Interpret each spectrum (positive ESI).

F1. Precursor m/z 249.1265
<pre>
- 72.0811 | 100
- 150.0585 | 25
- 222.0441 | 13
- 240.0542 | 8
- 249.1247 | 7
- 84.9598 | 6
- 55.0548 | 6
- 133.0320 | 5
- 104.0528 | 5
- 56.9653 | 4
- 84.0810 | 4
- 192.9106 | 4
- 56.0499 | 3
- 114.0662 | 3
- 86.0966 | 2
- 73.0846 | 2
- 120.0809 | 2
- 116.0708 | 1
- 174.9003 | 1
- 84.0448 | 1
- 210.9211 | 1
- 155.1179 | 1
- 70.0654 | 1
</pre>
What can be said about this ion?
Level 2: C10H20N2O3S | [M+H]+ | CSCCC(NC(=O)C(N)C(C)C)C(=O)O. (Organic acids and derivatives / Carboxylic acids and derivatives). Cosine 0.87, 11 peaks. It comes off at 0.5 min.
Peak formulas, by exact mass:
- 55.0548 C4H7+ loss of C6H14N2O3S
- 56.0499 C3H6N+ loss of C7H15NO3S
- 70.0654 C4H8N+ loss of C6H13NO3S
- 72.0811 C4H10N+ valine immonium
- 84.0448 C4H6NO+ loss of C6H15NO2S
- 84.0810 C5H10N+ loss of C5H11NO3S
- 86.0966 C5H12N+ loss of C5H9NO3S
- 104.0528 C4H10NS+ loss of C6H11NO3
- 133.0320 C5H9O2S+ loss of C5H12N2O
- 150.0585 C5H12NO2S+ loss of C5H9NO
- 155.1179 C8H15N2O+ loss of C2H6O2S
- 249.1247 C10H21N2O3S+ (precursor)

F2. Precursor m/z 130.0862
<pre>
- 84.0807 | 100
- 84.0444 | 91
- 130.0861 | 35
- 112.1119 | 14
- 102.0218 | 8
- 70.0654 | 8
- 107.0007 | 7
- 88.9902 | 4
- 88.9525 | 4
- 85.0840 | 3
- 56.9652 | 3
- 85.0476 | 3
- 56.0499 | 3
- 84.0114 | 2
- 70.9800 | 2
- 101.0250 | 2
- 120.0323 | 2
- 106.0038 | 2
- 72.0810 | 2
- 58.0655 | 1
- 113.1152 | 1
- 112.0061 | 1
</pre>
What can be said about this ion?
Ion C6H12NO2+, likely [M+H]+ of C6H11NO2; structure open. Class: Carboxylic acids and derivatives. It comes off at 0.3 min.
Peak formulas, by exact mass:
- 70.0654 C4H8N+ loss of C2H4O2
- 84.0444 C4H6NO+ loss of C2H6O
- 84.0807 C5H10N+ loss of CH2O2
- 130.0861 C6H12NO2+ (precursor)
Candidates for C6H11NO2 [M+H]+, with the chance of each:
- Pipecolic acid, O=C(O)C1CCCCN1 (0.34)
- none of these (0.66)

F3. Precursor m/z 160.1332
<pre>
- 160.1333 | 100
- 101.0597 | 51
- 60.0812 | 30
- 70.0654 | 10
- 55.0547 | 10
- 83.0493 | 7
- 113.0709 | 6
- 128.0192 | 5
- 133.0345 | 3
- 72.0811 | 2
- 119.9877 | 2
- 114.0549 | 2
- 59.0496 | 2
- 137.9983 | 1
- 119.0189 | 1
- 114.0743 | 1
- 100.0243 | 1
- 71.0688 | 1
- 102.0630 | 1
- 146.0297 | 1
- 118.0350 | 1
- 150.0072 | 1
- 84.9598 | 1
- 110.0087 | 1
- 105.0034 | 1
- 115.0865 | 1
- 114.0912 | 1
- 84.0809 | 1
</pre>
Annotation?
Composition C8H18NO2+; not identified further. It comes off at 0.3 min.
Peak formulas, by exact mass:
- 55.0547 C4H7+ loss of C4H11NO2
- 60.0812 C3H10N+ loss of C5H8O2
- 70.0654 C4H8N+ loss of C4H10O2
- 72.0811 C4H10N+ loss of C4H8O2
- 83.0493 C5H7O+ loss of C3H11NO
- 101.0597 C5H9O2+ loss of C3H9N
- 160.1333 C8H18NO2+ (precursor)

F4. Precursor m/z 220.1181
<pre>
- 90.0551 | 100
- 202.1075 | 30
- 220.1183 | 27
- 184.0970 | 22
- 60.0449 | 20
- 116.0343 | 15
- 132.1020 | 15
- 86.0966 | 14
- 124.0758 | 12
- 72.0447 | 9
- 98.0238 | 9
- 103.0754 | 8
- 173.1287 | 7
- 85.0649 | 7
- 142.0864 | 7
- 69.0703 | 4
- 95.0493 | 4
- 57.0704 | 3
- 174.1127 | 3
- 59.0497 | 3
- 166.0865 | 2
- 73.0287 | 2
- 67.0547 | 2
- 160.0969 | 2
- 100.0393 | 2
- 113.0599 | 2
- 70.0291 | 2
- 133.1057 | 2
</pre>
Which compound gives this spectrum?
pantothenic acid, C9H17NO5, [M+H]+, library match (level 2). SMILES CC(C)(CO)C(O)C(=O)NCCC(=O)O. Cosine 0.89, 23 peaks. It comes off at 0.5 min.
Peak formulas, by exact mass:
- 57.0704 C4H9+ loss of C5H9NO5
- 59.0497 C3H7O+ loss of C6H11NO4
- 67.0547 C5H7+ loss of C4H11NO5
- 69.0703 C5H9+ loss of C4H9NO5
- 70.0291 C3H4NO+ loss of C6H14O4
- 72.0447 C3H6NO+ loss of C6H12O4
- 73.0287 C3H5O2+ loss of C6H13NO3
- 85.0649 C5H9O+ loss of C4H9NO4
- 86.0966 C5H12N+ loss of C4H6O5
- 90.0551 C3H8NO2+ loss of C6H10O3
- 95.0493 C6H7O+ loss of C3H11NO4
- 98.0238 C4H4NO2+ loss of C5H14O3
- 100.0393 C4H6NO2+ loss of C5H12O3
- 103.0754 C5H11O2+ loss of C4H7NO3
- 113.0599 C6H9O2+ loss of C3H9NO3
- 116.0343 C4H6NO3+ loss of C5H12O2
- 124.0758 C7H10NO+ loss of C2H8O4
- 142.0864 C7H12NO2+ loss of C2H6O3
- 160.0969 C7H14NO3+ loss of C2H4O2
- 166.0865 C9H12NO2+ loss of 3 H2O
- 174.1127 C8H16NO3+ loss of CH2O2
- 184.0970 C9H14NO3+ loss of 2 H2O
- 202.1075 C9H16NO4+ loss of H2O
- 220.1183 C9H18NO5+ (precursor)

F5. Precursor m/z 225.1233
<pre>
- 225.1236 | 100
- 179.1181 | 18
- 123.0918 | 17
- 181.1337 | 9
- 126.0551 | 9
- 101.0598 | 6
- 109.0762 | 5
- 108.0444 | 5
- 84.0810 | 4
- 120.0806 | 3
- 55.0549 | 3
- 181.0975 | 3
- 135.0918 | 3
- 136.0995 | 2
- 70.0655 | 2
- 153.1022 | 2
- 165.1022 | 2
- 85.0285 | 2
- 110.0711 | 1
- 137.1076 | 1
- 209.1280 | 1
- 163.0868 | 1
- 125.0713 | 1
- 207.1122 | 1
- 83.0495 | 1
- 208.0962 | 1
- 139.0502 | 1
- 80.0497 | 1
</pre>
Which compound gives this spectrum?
Ion C11H17N2O3+, likely [M+H]+ of C11H16N2O3; structure open. It comes off at 0.4 min.
Peak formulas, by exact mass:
- 55.0549 C4H7+ loss of C7H10N2O3
- 70.0655 C4H8N+ loss of C7H9NO3
- 83.0495 C5H7O+ loss of C6H10N2O2
- 84.0810 C5H10N+ loss of C6H7NO3
- 85.0285 C4H5O2+ loss of C7H12N2O
- 101.0598 C5H9O2+ loss of C6H8N2O
- 108.0444 C6H6NO+ loss of C5H11NO2
- 109.0762 C6H9N2+ loss of C5H8O3
- 120.0806 C8H10N+ loss of C3H7NO3
- 123.0918 C7H11N2+ loss of C4H6O3
- 125.0713 C6H9N2O+ loss of C5H8O2
- 126.0551 C6H8NO2+ loss of C5H9NO
- 135.0918 C8H11N2+ loss of C3H6O3
- 136.0995 C8H12N2+•
- 137.1076 C8H13N2+ loss of C3H4O3
- 153.1022 C8H13N2O+ loss of C3H4O2
- 163.0868 C9H11N2O+ loss of C2H6O2
- 165.1022 C9H13N2O+ loss of C2H4O2
- 179.1181 C10H15N2O+ loss of CH2O2
- 181.0975 C9H13N2O2+ loss of C2H4O
- 181.1337 C10H17N2O+ loss of CO2
- 207.1122 C11H15N2O2+ loss of H2O
- 225.1236 C11H17N2O3+ (precursor)

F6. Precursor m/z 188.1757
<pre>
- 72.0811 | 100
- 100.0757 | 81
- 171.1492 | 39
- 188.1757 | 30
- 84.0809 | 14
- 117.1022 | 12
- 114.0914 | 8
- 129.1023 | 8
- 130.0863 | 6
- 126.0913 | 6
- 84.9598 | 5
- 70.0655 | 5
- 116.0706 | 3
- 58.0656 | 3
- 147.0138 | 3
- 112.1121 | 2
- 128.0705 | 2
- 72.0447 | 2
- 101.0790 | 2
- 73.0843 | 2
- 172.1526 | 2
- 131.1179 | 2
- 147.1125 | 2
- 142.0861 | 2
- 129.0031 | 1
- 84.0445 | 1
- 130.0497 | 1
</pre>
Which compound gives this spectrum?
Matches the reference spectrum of N1-Acetylspermidine. Formula C9H21N3O, ion [M+H]+, structure CC(=O)NCCCNCCCCN. (Organic acids and derivatives > Carboximidic acids and derivatives). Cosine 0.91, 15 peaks. It comes off at 0.3 min.
Peak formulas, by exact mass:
- 58.0656 C3H8N+ loss of C6H14N2O
- 70.0655 C4H8N+ loss of C5H14N2O
- 72.0447 C3H6NO+ loss of C6H16N2
- 72.0811 C4H10N+ loss of C5H12N2O
- 84.0809 C5H10N+ loss of C4H12N2O
- 100.0757 C5H10NO+ loss of C4H12N2
- 112.1121 C7H14N+ loss of C2H8N2O
- 114.0914 C6H12NO+ loss of C3H10N2
- 117.1022 C5H13N2O+ loss of C4H9N
- 129.1023 C6H13N2O+ loss of C3H9N
- 131.1179 C6H15N2O+ loss of C3H7N
- 171.1492 C9H19N2O+ loss of NH3
- 188.1757 C9H22N3O+ (precursor)

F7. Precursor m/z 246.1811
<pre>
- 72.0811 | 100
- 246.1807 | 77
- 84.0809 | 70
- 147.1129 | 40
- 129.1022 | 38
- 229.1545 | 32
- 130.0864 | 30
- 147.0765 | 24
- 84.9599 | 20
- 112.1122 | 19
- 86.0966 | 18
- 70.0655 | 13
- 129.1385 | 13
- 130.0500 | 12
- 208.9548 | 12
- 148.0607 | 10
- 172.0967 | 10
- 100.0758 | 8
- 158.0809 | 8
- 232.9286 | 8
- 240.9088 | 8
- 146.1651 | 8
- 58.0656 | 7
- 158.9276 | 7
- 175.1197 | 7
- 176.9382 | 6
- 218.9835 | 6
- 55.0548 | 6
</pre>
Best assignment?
Ion C11H24N3O3+, likely [M+H]+ of C11H23N3O3; structure open. Class: Carboxylic acids and derivatives. It comes off at 0.3 min.
Peak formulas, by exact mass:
- 55.0548 C4H7+ loss of C7H17N3O3
- 58.0656 C3H8N+ loss of C8H16N2O3
- 70.0655 C4H8N+ loss of C7H16N2O3
- 72.0811 C4H10N+ loss of C7H14N2O3
- 84.0809 C5H10N+ loss of C6H14N2O3
- 86.0966 C5H12N+ loss of C6H12N2O3
- 100.0758 C5H10NO+ loss of C6H14N2O2
- 112.1122 C7H14N+ loss of C4H10N2O3
- 129.1022 C6H13N2O+ loss of C5H11NO2
- 129.1385 C7H17N2+ loss of C4H7NO3
- 130.0500 C5H8NO3+ loss of C6H16N2
- 130.0864 C6H12NO2+ loss of C5H12N2O
- 146.1651 C7H20N3+ loss of C4H4O3
- 147.0765 C5H11N2O3+ loss of C6H13N
- 147.1129 C6H15N2O2+ loss of C5H9NO
- 158.0809 C7H12NO3+ loss of C4H12N2
- 172.0967 C8H14NO3+ loss of C3H10N2
- 229.1545 C11H21N2O3+ loss of NH3
- 246.1807 C11H24N3O3+ (precursor)
Candidates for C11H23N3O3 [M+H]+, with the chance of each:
- Valyllysine, CC(C)C(N)C(=O)NC(CCCCN)C(=O)O (0.39)
- Lysylvaline, CC(C)C(NC(=O)C(N)CCCCN)C(=O)O (0.05)
- none of these (0.56)

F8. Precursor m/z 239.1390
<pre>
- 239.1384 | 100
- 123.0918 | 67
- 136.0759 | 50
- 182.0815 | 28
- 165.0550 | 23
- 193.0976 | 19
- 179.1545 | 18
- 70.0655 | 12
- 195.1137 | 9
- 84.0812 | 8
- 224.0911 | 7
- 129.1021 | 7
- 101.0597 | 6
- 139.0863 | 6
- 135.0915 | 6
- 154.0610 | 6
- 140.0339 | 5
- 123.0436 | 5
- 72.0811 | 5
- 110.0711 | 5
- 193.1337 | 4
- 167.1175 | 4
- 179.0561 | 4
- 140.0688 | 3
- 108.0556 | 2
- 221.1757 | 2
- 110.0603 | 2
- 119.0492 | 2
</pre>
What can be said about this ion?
Composition C12H19N2O3+; not identified further. It comes off at 0.4 min.
Peak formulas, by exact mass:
- 70.0655 C4H8N+ loss of C8H11NO3
- 72.0811 C4H10N+ loss of C8H9NO3
- 84.0812 C5H10N+ loss of C7H9NO3
- 101.0597 C5H9O2+ loss of C7H10N2O
- 123.0436 C7H7O2+ loss of C5H12N2O
- 123.0918 C7H11N2+ loss of C5H8O3
- 129.1021 C6H13N2O+ loss of C6H6O2
- 135.0915 C8H11N2+ loss of C4H8O3
- 136.0759 C8H10NO+ loss of C4H9NO2
- 139.0863 C7H11N2O+ loss of C5H8O2
- 140.0339 C6H6NO3+ loss of C6H13N
- 165.0550 C9H9O3+ loss of C3H10N2
- 167.1175 C9H15N2O+ loss of C3H4O2
- 182.0815 C9H12NO3+ loss of C3H7N
- 193.0976 C10H13N2O2+ loss of C2H6O
- 193.1337 C11H17N2O+ loss of CH2O2
- 195.1137 C10H15N2O2+ loss of C2H4O
- 239.1384 C12H19N2O3+ (precursor)

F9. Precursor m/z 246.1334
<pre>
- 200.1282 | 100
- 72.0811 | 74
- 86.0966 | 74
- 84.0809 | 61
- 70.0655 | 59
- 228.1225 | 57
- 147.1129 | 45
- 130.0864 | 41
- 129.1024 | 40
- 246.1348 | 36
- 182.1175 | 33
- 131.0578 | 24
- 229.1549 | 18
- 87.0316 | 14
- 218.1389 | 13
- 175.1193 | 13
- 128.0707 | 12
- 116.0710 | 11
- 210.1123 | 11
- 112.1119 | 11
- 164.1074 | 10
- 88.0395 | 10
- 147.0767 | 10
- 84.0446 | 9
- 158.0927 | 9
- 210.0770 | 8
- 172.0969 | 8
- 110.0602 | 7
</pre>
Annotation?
Composition C11H20NO5+; not identified further. Class: Carboxylic acids and derivatives. It comes off at 0.4 min.
Peak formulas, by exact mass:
- 70.0655 C4H8N+ loss of C7H12O5
- 72.0811 C4H10N+ loss of C7H10O5
- 84.0446 C4H6NO+ loss of C7H14O4
- 84.0809 C5H10N+ loss of C6H10O5
- 86.0966 C5H12N+ loss of C6H8O5
- 88.0395 C3H6NO2+ loss of C8H14O3
- 110.0602 C6H8NO+ loss of C5H12O4
- 112.1119 C7H14N+ loss of C4H6O5
- 116.0710 C5H10NO2+ loss of C6H10O3
- 128.0707 C6H10NO2+ loss of C5H10O3
- 130.0864 C6H12NO2+ loss of C5H8O3
- 164.1074 C10H14NO+ loss of CH6O4
- 172.0969 C8H14NO3+ loss of C3H6O2
- 182.1175 C10H16NO2+ loss of CH2O2 + H2O
- 200.1282 C10H18NO3+ loss of CH2O2
- 210.1123 C11H16NO3+ loss of 2 H2O
- 218.1389 C10H20NO4+ loss of CO
- 228.1225 C11H18NO4+ loss of H2O
- 246.1348 C11H20NO5+ (precursor)

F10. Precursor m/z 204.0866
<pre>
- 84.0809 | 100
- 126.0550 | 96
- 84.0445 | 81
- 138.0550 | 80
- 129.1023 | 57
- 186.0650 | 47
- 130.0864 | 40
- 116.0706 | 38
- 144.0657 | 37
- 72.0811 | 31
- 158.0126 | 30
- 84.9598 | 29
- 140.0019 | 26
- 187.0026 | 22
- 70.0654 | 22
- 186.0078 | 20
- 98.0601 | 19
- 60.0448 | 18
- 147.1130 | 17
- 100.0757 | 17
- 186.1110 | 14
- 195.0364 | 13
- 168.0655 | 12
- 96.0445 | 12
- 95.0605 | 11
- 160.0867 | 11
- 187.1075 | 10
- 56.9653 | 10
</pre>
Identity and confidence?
Composition C8H14NO5+; not identified further. It comes off at 0.3 min.
Peak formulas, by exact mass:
- 60.0448 C2H6NO+ loss of C6H8O4
- 70.0654 C4H8N+ loss of C4H6O5
- 72.0811 C4H10N+ loss of C4H4O5
- 84.0445 C4H6NO+ loss of C4H8O4
- 84.0809 C5H10N+ loss of C3H4O5
- 96.0445 C5H6NO+ loss of C3H8O4
- 98.0601 C5H8NO+ loss of C3H6O4
- 100.0757 C5H10NO+ loss of C3H4O4
- 116.0706 C5H10NO2+ loss of C3H4O3
- 126.0550 C6H8NO2+ loss of C2H6O3
- 130.0864 C6H12NO2+ loss of C2H2O3
- 138.0550 C7H8NO2+ loss of CH6O3
- 144.0657 C6H10NO3+ loss of C2H4O2
- 168.0655 C8H10NO3+ loss of 2 H2O
Candidates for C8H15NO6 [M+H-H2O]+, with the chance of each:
- N-acetylglucosamine, CC(=O)NC1C(O)OC(CO)C(O)C1O (0.11)
- none of these (0.89)

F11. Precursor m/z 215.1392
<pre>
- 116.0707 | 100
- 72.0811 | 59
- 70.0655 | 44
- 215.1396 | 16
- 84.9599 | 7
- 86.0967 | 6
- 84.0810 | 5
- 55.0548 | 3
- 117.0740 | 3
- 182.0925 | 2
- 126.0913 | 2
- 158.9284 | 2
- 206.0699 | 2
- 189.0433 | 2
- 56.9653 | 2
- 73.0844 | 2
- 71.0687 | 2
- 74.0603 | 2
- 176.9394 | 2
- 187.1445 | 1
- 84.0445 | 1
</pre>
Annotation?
C10H18N2O3, seen as [M+H]+. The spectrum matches Valylproline, C(=O)(C(N)C(C)C)N1CCCC1C(=O)O (MSI level 2). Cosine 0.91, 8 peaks. It comes off at 0.4 min.
Peak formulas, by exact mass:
- 55.0548 C4H7+ loss of C6H12N2O3
- 70.0655 C4H8N+ pyrrolinium (proline/pyrrolidine immonium)
- 72.0811 C4H10N+ valine immonium
- 74.0603 C3H8NO+ loss of C7H11NO2
- 84.0445 C4H6NO+ loss of C6H13NO2
- 84.0810 C5H10N+ loss of C5H9NO3
- 86.0967 C5H12N+ loss of C5H7NO3
- 116.0707 C5H10NO2+ loss of C5H9NO
- 215.1396 C10H19N2O3+ (precursor)

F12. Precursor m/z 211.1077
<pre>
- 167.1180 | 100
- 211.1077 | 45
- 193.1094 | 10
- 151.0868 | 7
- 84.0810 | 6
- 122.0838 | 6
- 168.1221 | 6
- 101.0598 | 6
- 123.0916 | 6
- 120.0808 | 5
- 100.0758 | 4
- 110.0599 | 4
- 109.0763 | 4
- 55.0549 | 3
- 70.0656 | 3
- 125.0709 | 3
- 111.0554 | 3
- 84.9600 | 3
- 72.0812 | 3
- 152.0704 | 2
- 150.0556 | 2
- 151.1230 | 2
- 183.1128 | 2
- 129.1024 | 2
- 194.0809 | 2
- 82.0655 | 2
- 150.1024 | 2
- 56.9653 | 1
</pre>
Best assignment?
Composition C10H15N2O3+; not identified further. It comes off at 0.3 min.
Peak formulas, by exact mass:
- 84.0810 C5H10N+ loss of C5H5NO3
- 100.0758 C5H10NO+ loss of C5H5NO2
- 101.0598 C5H9O2+ loss of C5H6N2O
- 110.0599 C6H8NO+ loss of C4H7NO2
- 120.0808 C8H10N+ loss of C2H5NO3
- 123.0916 C7H11N2+ loss of C3H4O3
- 151.0868 C8H11N2O+ loss of C2H4O2
- 167.1180 C9H15N2O+ loss of CO2
- 211.1077 C10H15N2O3+ (precursor)

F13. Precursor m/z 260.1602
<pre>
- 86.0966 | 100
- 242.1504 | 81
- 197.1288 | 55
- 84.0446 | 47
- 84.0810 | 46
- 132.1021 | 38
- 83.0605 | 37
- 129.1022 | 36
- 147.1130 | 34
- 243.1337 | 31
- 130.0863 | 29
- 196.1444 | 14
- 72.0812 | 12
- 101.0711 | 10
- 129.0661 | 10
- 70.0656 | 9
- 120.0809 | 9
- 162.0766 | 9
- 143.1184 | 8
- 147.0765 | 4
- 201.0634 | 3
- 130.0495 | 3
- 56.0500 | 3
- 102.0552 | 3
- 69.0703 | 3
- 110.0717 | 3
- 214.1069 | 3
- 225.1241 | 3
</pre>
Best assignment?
Ion C11H22N3O4+, likely [M+H]+ of C11H21N3O4; structure open. Class: Carboxylic acids and derivatives. It comes off at 0.5 min.
Peak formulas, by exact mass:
- 70.0656 C4H8N+ loss of C7H14N2O4
- 72.0812 C4H10N+ loss of C7H12N2O4
- 83.0605 C4H7N2+ loss of C7H15NO4
- 84.0446 C4H6NO+ loss of C7H16N2O3
- 84.0810 C5H10N+ loss of C6H12N2O4
- 86.0966 C5H12N+ loss of C6H10N2O4
- 101.0711 C4H9N2O+ loss of C7H13NO3
- 120.0809 C8H10N+ loss of C3H12N2O4
- 129.0661 C5H9N2O2+ loss of C6H13NO2
- 129.1022 C6H13N2O+ loss of C5H9NO3
- 130.0863 C6H12NO2+ loss of C5H10N2O2
- 132.1021 C6H14NO2+ loss of C5H8N2O2
- 143.1184 C7H15N2O+ loss of C4H7NO3
- 147.0765 C5H11N2O3+ loss of C6H11NO
- 147.1130 C6H15N2O2+ loss of C5H7NO2
- 162.0766 C6H12NO4+ loss of C5H10N2
- 196.1444 C10H18N3O+ loss of CH2O2 + H2O
- 197.1288 C10H17N2O2+ loss of CH5NO2
- 242.1504 C11H20N3O3+ loss of H2O
- 243.1337 C11H19N2O4+ loss of NH3
Candidates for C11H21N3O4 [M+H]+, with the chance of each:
- Gln-Ile, CCC(C)C(NC(=O)C(N)CCC(N)=O)C(=O)O (0.10)
- Gln-Leu, CC(C)CC(NC(=O)C(N)CCC(N)=O)C(=O)O (0.06)
- none of these (0.84)

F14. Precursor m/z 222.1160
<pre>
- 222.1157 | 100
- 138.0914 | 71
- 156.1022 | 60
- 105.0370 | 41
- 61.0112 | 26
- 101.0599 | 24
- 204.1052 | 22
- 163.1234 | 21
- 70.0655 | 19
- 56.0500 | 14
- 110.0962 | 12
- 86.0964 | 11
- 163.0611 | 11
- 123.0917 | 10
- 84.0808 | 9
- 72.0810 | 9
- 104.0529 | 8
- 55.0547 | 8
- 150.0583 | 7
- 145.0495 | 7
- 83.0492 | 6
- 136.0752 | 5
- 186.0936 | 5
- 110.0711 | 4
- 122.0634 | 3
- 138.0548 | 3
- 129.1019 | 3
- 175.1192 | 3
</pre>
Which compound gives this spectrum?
Ion C9H20NO3S+, likely [M+H]+ of C9H19NO3S; structure open. It comes off at 0.4 min.
Peak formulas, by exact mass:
- 55.0547 C4H7+ loss of C5H13NO3S
- 56.0500 C3H6N+ loss of C6H14O3S
- 61.0112 C2H5S+ loss of C7H15NO3
- 70.0655 C4H8N+ loss of C5H12O3S
- 72.0810 C4H10N+ loss of C5H10O3S
- 83.0492 C5H7O+ loss of C4H13NO2S
- 84.0808 C5H10N+ loss of C4H10O3S
- 86.0964 C5H12N+ loss of C4H8O3S
- 101.0599 C5H9O2+ loss of C4H11NOS
- 104.0529 C4H10NS+ loss of C5H10O3
- 105.0370 C4H9OS+ loss of C5H11NO2
- 110.0962 C7H12N+ loss of C2H8O3S
- 122.0634 C4H12NOS+ loss of C5H8O2
- 136.0752 C8H10NO+ loss of CH10O2S
- 138.0914 C8H12NO+ loss of CH8O2S
- 150.0583 C5H12NO2S+ loss of C4H8O
- 156.1022 C8H14NO2+ loss of CH6OS
- 204.1052 C9H18NO2S+ loss of H2O
- 222.1157 C9H20NO3S+ (precursor)

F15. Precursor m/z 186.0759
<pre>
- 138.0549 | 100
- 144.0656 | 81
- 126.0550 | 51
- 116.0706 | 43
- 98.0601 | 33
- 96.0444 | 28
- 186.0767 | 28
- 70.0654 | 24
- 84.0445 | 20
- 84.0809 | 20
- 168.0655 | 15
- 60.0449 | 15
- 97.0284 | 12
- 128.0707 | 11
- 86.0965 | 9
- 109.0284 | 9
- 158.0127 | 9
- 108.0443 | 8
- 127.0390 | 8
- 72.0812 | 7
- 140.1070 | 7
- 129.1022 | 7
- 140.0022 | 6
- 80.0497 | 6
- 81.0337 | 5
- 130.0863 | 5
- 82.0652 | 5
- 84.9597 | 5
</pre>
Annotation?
Composition C8H12NO4+; not identified further. It comes off at 0.3 min.
Peak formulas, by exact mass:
- 60.0449 C2H6NO+ loss of C6H6O3
- 70.0654 C4H8N+ loss of C4H4O4
- 72.0812 C4H10N+ loss of C4H2O4
- 80.0497 C5H6N+ loss of C3H6O4
- 81.0337 C5H5O+ loss of C3H7NO3
- 82.0652 C5H8N+ loss of C3H4O4
- 84.0445 C4H6NO+ loss of C4H6O3
- 84.0809 C5H10N+ loss of C3H2O4
- 86.0965 C5H12N+ loss of C3O4
- 96.0444 C5H6NO+ loss of C3H6O3
- 97.0284 C5H5O2+ loss of C3H7NO2
- 98.0601 C5H8NO+ loss of C3H4O3
- 108.0443 C6H6NO+ loss of C2H6O3
- 109.0284 C6H5O2+ loss of C2H7NO2
- 116.0706 C5H10NO2+ loss of C3H2O2
- 126.0550 C6H8NO2+ loss of C2H4O2
- 127.0390 C6H7O3+ loss of C2H5NO
- 128.0707 C6H10NO2+ loss of C2H2O2
- 130.0863 C6H12NO2+ loss of C2O2
- 138.0549 C7H8NO2+ loss of CH4O2
- 144.0656 C6H10NO3+ loss of C2H2O
- 168.0655 C8H10NO3+ loss of H2O
- 186.0767 C8H12NO4+ (precursor)

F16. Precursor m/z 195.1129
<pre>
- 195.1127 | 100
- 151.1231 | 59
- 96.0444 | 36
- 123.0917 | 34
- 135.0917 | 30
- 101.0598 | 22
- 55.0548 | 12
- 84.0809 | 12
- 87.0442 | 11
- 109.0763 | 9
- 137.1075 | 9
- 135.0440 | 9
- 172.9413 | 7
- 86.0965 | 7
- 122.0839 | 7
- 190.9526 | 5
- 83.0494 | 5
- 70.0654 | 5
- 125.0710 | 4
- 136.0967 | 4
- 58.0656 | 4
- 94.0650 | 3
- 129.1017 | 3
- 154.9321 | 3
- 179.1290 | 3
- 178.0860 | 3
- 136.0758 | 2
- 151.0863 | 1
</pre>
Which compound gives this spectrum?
Composition C10H15N2O2+; not identified further. It comes off at 0.4 min.
Peak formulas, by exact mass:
- 55.0548 C4H7+ loss of C6H8N2O2
- 58.0656 C3H8N+ loss of C7H7NO2
- 70.0654 C4H8N+ loss of C6H7NO2
- 83.0494 C5H7O+ loss of C5H8N2O
- 84.0809 C5H10N+ loss of C5H5NO2
- 86.0965 C5H12N+ loss of C5H3NO2
- 87.0442 C4H7O2+ loss of C6H8N2
- 94.0650 C6H8N+ loss of C4H7NO2
- 96.0444 C5H6NO+ loss of C5H9NO
- 101.0598 C5H9O2+ loss of C5H6N2
- 109.0763 C6H9N2+ loss of C4H6O2
- 122.0839 C7H10N2+•
- 123.0917 C7H11N2+ loss of C3H4O2
- 125.0710 C6H9N2O+ loss of C4H6O
- 129.1017 C6H13N2O+ loss of C4H2O
- 135.0440 C8H7O2+ loss of C2H8N2
- 135.0917 C8H11N2+ loss of C2H4O2
- 136.0758 C8H10NO+ loss of C2H5NO
- 137.1075 C8H13N2+ loss of C2H2O2
- 151.1231 C9H15N2+ loss of CO2
- 178.0860 C10H12NO2+ loss of NH3
- 195.1127 C10H15N2O2+ (precursor)

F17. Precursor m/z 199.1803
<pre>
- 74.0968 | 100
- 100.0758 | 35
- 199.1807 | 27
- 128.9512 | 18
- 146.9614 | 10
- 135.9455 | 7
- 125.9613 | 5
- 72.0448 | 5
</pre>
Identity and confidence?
Ion C11H23N2O+, likely [M+H]+ of C11H22N2O; structure open. Class: Organic carbonic acids and derivatives. It comes off at 0.1 min.
Peak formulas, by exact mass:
- 72.0448 C3H6NO+ loss of C8H17N
- 74.0968 C4H12N+ loss of C7H11NO
- 100.0758 C5H10NO+ loss of C6H13N
- 199.1807 C11H23N2O+ (precursor)
Candidates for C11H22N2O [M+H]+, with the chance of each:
- 3-cyclohexyl-1,1-diethylurea, CCN(CC)C(=O)NC1CCCCC1 (0.18)
- none of these (0.82)

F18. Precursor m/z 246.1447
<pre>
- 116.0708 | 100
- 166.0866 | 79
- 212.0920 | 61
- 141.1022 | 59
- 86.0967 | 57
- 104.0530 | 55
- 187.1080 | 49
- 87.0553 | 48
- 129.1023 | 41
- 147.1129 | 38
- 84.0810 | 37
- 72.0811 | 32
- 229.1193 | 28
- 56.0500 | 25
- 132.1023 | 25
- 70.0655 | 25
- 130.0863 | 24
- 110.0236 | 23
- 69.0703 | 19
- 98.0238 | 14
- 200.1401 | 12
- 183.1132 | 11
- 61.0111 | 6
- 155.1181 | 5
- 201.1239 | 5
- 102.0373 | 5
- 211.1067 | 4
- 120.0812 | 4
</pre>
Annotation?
Ion C10H20N3O4+, likely [M+H]+ of C10H19N3O4; structure open. Class: Carboxylic acids and derivatives. It comes off at 0.5 min.
Peak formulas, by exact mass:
- 56.0500 C3H6N+ loss of C7H14N2O4
- 69.0703 C5H9+ loss of C5H11N3O4
- 70.0655 C4H8N+ loss of C6H12N2O4
- 72.0811 C4H10N+ loss of C6H10N2O4
- 84.0810 C5H10N+ loss of C5H10N2O4
- 86.0967 C5H12N+ loss of C5H8N2O4
- 87.0553 C3H7N2O+ loss of C7H13NO3
- 98.0238 C4H4NO2+ loss of C6H16N2O2
- 110.0236 C5H4NO2+ loss of C5H16N2O2
- 116.0708 C5H10NO2+ loss of C5H10N2O2
- 120.0812 C8H10N+ loss of C2H10N2O4
- 129.1023 C6H13N2O+ loss of C4H7NO3
- 130.0863 C6H12NO2+ loss of C4H8N2O2
- 132.1023 C6H14NO2+ loss of C4H6N2O2
- 141.1022 C7H13N2O+ loss of C3H7NO3
- 147.1129 C6H15N2O2+ loss of C4H5NO2
- 155.1181 C8H15N2O+ loss of C2H5NO3
- 166.0866 C9H12NO2+ loss of CH8N2O2
- 183.1132 C9H15N2O2+ loss of CH5NO2
- 187.1080 C8H15N2O3+ loss of C2H5NO
- 200.1401 C9H18N3O2+ loss of CH2O2
- 201.1239 C9H17N2O3+ loss of CH3NO
- 229.1193 C10H17N2O4+ loss of NH3
Candidates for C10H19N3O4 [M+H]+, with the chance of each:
- Asparaginyl-Isoleucine, CCC(C)C(NC(=O)C(N)CC(N)=O)C(=O)O (0.18)
- Asn-Leu, CC(C)CC(NC(=O)C(N)CC(N)=O)C(=O)O (0.04)
- none of these (0.78)

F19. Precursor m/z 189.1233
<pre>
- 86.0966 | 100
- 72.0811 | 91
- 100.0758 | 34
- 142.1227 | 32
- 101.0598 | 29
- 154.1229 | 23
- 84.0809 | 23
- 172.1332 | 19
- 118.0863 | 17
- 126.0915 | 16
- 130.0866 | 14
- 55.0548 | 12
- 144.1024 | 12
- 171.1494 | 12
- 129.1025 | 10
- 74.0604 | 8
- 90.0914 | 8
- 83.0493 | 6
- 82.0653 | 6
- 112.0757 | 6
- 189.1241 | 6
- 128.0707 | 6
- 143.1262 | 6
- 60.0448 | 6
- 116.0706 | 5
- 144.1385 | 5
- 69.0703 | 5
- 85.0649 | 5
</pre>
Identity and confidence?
Ion C8H17N2O3+, likely [M+H]+ of C8H16N2O3; structure open. Class: Carboxylic acids and derivatives. It comes off at 0.4 min.
Peak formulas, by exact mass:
- 55.0548 C4H7+ loss of C4H10N2O3
- 60.0448 C2H6NO+ loss of C6H11NO2
- 69.0703 C5H9+ loss of C3H8N2O3
- 72.0811 C4H10N+ loss of C4H7NO3
- 74.0604 C3H8NO+ loss of C5H9NO2
- 82.0653 C5H8N+ loss of C3H9NO3
- 83.0493 C5H7O+ loss of C3H10N2O2
- 84.0809 C5H10N+ loss of C3H7NO3
- 85.0649 C5H9O+ loss of C3H8N2O2
- 86.0966 C5H12N+ loss of C3H5NO3
- 90.0914 C4H12NO+ loss of C4H5NO2
- 100.0758 C5H10NO+ loss of C3H7NO2
- 101.0598 C5H9O2+ loss of C3H8N2O
- 112.0757 C6H10NO+ loss of C2H7NO2
- 116.0706 C5H10NO2+ loss of C3H7NO
- 118.0863 C5H12NO2+ loss of C3H5NO
- 126.0915 C7H12NO+ loss of CH5NO2
- 128.0707 C6H10NO2+ loss of C2H7NO
- 129.1025 C6H13N2O+ loss of C2H4O2
- 130.0866 C6H12NO2+ loss of C2H5NO
- 144.1024 C7H14NO2+ loss of CH3NO
- 189.1241 C8H17N2O3+ (precursor)
Candidates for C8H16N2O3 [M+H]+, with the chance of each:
- N-alpha-acetyllysine, CC(=O)NC(CCCCN)C(=O)O (0.06)
- 2-(5-aminopentanoylamino)propanoic acid, CC(NC(=O)CCCCN)C(=O)O (0.06)
- Ala-Val, CC(N)C(=O)NC(C(=O)O)C(C)C (0.05)
- 2-(3-aminopropanoylamino)-3-methylbutanoic acid, CC(C)C(NC(=O)CCN)C(=O)O (0.03)
- none of these (0.80)

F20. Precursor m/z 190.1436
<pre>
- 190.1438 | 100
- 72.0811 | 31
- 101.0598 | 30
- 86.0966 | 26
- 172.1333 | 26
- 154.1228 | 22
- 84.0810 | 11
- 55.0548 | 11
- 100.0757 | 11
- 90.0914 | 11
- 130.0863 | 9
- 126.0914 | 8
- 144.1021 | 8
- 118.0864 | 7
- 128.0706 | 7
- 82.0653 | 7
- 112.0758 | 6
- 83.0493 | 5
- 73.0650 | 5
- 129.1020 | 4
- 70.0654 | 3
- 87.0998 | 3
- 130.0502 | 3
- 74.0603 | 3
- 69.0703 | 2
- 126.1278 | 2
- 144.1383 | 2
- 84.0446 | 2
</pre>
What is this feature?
Ion C9H20NO3+, likely [M+H]+ of C9H19NO3; structure open. It comes off at 0.4 min.
Peak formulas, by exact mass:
- 55.0548 C4H7+ loss of C5H13NO3
- 69.0703 C5H9+ loss of C4H11NO3
- 70.0654 C4H8N+ loss of C5H12O3
- 72.0811 C4H10N+ loss of C5H10O3
- 73.0650 C4H9O+ loss of C5H11NO2
- 74.0603 C3H8NO+ loss of C6H12O2
- 82.0653 C5H8N+ loss of C4H12O3
- 83.0493 C5H7O+ loss of C4H13NO2
- 84.0446 C4H6NO+ loss of C5H14O2
- 84.0810 C5H10N+ loss of C4H10O3
- 86.0966 C5H12N+ loss of C4H8O3
- 90.0914 C4H12NO+ loss of C5H8O2
- 100.0757 C5H10NO+ loss of C4H10O2
- 101.0598 C5H9O2+ loss of C4H11NO
- 112.0758 C6H10NO+ loss of C3H10O2
- 118.0864 C5H12NO2+ loss of C4H8O
- 126.0914 C7H12NO+ loss of C2H8O2
- 126.1278 C8H16N+ loss of CH2O2 + H2O
- 128.0706 C6H10NO2+ loss of C3H10O
- 130.0863 C6H12NO2+ loss of C3H8O
- 144.1021 C7H14NO2+ loss of C2H6O
- 144.1383 C8H18NO+ loss of CH2O2
- 154.1228 C9H16NO+ loss of 2 H2O
- 172.1333 C9H18NO2+ loss of H2O
- 190.1438 C9H20NO3+ (precursor)
Candidates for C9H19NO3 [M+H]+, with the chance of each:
- CC(O)C(C)NCCCCC(=O)O (in silico) (0.08)
- 5-(4-hydroxybutylamino)pentanoic acid, O=C(O)CCCCNCCCCO (0.07)
- none of these (0.85)

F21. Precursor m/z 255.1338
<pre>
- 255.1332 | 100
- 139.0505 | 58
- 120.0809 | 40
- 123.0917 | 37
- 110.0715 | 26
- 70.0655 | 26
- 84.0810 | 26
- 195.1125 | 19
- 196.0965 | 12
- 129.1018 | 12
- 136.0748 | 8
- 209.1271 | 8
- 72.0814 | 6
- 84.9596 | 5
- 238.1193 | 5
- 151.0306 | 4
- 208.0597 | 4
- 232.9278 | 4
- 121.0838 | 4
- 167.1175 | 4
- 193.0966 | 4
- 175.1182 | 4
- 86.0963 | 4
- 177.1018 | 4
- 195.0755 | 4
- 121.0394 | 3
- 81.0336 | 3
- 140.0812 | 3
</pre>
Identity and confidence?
Tentative composition C12H19N2O4+. It comes off at 0.4 min.
Peak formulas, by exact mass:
- 70.0655 C4H8N+ loss of C8H11NO4
- 72.0814 C4H10N+ loss of C8H9NO4
- 81.0336 C5H5O+ loss of C7H14N2O3
- 84.0810 C5H10N+ loss of C7H9NO4
- 86.0963 C5H12N+ loss of C7H7NO4
- 120.0809 C8H10N+ loss of C4H9NO4
- 121.0394 C6H5N2O+ loss of C6H14O3
- 123.0917 C7H11N2+ loss of C5H8O4
- 129.1018 C6H13N2O+ loss of C6H6O3
- 136.0748 C8H10NO+ loss of C4H9NO3
- 139.0505 C6H7N2O2+ loss of C6H12O2
- 167.1175 C9H15N2O+ loss of C3H4O3
- 177.1018 C10H13N2O+ loss of C2H6O3
- 193.0966 C10H13N2O2+ loss of C2H6O2
- 195.1125 C10H15N2O2+ loss of C2H4O2
- 196.0965 C10H14NO3+ loss of C2H5NO
- 255.1332 C12H19N2O4+ (precursor)

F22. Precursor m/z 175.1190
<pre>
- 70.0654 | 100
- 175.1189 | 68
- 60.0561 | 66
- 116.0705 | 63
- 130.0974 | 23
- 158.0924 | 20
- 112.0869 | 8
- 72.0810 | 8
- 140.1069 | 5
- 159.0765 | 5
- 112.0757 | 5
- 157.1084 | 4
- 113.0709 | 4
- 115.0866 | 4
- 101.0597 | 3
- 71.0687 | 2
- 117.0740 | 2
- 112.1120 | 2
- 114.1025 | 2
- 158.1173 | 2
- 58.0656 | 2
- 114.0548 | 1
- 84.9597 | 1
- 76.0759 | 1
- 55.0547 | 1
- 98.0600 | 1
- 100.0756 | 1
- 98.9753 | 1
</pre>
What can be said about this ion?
Putatively Arginine (C6H14N4O2, [M+H]+): O=C(O)C(N)CCCNC(=N)N. Belongs to Organic acids and derivatives > Carboxylic acids and derivatives. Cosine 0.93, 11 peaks. It comes off at 0.2 min.
Peak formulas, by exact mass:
- 70.0654 C4H8N+ loss of C2H7N3O2
- 72.0810 C4H10N+ loss of C2H5N3O2
- 112.0869 C5H10N3+ loss of CH5NO2
- 113.0709 C5H9N2O+ loss of CH6N2O
- 114.1025 C5H12N3+ loss of CH3NO2
- 115.0866 C5H11N2O+ loss of CH4N2O
- 116.0705 C5H10NO2+ loss of CH5N3
- 130.0974 C5H12N3O+ loss of CH3NO
- 157.1084 C6H13N4O+ loss of H2O
- 158.0924 C6H12N3O2+ loss of NH3
- 175.1189 C6H15N4O2+ (precursor)

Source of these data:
Organism or sample type: Rattus norvegicus
Mass spectrometer: Q Exactive
Preparation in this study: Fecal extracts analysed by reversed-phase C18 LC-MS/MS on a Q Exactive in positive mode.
Material: feces
Treatment: control diet
Setting: normal light-dark cycle
Data set: ONR Primary - Rat - fecal
